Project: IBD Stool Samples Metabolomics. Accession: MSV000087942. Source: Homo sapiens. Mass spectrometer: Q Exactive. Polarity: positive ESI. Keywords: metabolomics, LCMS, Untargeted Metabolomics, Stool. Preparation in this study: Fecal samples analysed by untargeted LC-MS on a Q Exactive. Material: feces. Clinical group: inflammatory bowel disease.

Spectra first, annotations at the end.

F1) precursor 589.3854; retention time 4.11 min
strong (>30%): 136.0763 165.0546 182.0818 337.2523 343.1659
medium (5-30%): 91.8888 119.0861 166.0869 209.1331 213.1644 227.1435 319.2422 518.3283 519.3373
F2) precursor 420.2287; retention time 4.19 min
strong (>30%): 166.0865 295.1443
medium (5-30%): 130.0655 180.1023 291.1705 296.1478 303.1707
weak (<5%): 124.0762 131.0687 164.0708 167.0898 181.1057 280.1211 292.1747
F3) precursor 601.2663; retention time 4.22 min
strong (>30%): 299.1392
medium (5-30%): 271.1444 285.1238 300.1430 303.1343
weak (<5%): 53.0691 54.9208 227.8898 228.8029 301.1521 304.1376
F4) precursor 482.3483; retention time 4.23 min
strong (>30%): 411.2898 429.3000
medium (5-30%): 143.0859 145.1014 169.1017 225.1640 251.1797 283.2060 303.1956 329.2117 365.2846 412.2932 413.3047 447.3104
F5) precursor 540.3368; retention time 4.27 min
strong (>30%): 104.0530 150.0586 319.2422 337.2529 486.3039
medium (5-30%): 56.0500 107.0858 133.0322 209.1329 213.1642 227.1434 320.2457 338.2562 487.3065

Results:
F1 (589.3854): [M+NH4]+ of C33H49NO7: Tyr-CA, CC(CCC(=O)NC(Cc1ccc(O)cc1)C(=O)O)C1CCC2C3C(O)CC4CC(O)CCC4(C)C3CC(O)C12C, or an isomer much like it. Likely class: Steroids and steroid derivatives.
Chance of each structure for C33H49NO7 [M+NH4]+: Tyr-CA, CC(CCC(=O)NC(Cc1ccc(O)cc1)C(=O)O)C1CCC2C3C(O)CC4CC(O)CCC4(C)C3CC(O)C12C 0.26 | something else 0.74
Peaks: m/z 119.0861 C9H11+ | m/z 136.0763 C8H10NO+ | m/z 165.0546 C9H9O3+ | m/z 166.0869 C9H12NO2+ | m/z 182.0818 C9H12NO3+ | m/z 209.1331 C16H17+ | m/z 213.1644 C16H21+ | m/z 227.1435 C16H19O+ | m/z 319.2422 C24H31+ | m/z 337.2523 C24H33O+ | m/z 343.1659 C19H23N2O4+ | m/z 518.3283 C33H44NO4+ (H9NO3 lost) | m/z 519.3373 C33H45NO4+•
F2 (420.2287): Best ion formula, uncertain: C25H30N3O3+.
Peaks: m/z 130.0655 C9H8N+ | m/z 166.0865 C9H12NO2+ | m/z 180.1023 C10H14NO2+ | m/z 291.1705 C16H23N2O3+ | m/z 295.1443 C18H19N2O2+ | m/z 303.1707 C17H23N2O3+
F3 (601.2663): Ion formula C33H37N4O7+; adduct and structure open. Likely class: Tetrapyrroles and derivatives. Confidence 0.95.
Peaks: m/z 271.1444 C16H19N2O2+ | m/z 285.1238 C16H17N2O3+ | m/z 299.1392 C17H19N2O3+ | m/z 301.1521 C12H21N4O5+ | m/z 303.1343 C16H19N2O4+
F4 (482.3483): Ion C27H48NO6+, likely [M+NH4]+ of C27H44O6; structure open. Likely class: Steroids and steroid derivatives. Confidence 0.93.
Chance of each structure for C27H44O6 [M+NH4]+: Ecdysone, CC(C(O)CCC(C)(C)O)C1CCC2(O)C3=CC(=O)C4CC(O)C(O)CC4(C)C3CCC12C 0.15 | Ponasterone A, CC(C)CCC(O)C(C)(O)C1CCC2(O)C3=CC(=O)C4CC(O)C(O)CC4(C)C3CCC12C 0.08 | CC(=CCCC(C)C1CCC2C3C(O)CC4CC(O)CC(O)C4(C)C3CC(O)C12C)C(=O)O 0.03 | something else 0.74
Peaks: m/z 143.0859 C11H11+ | m/z 145.1014 C11H13+ | m/z 169.1017 C13H13+ | m/z 225.1640 C17H21+ | m/z 251.1797 C19H23+ | m/z 365.2846 C26H37O+ | m/z 411.2898 C27H39O3+ (H9NO3 lost) | m/z 429.3000 C27H41O4+ (2 H2O + NH3 lost) | m/z 447.3104 C27H43O5+ (H2O + NH3 lost)
F5 (540.3368): Ion C29H50NO6S+, likely [M+H]+ of C29H49NO6S; structure open. Likely class: Steroids and steroid derivatives.
Peaks: m/z 56.0500 C3H6N+ | m/z 104.0530 C4H10NS+ | m/z 107.0858 C8H11+ | m/z 133.0322 C5H9O2S+ | m/z 150.0586 C5H12NO2S+ | m/z 209.1329 C16H17+ | m/z 213.1642 C16H21+ | m/z 227.1434 C16H19O+ | m/z 486.3039 C29H44NO3S+ (3 H2O lost)
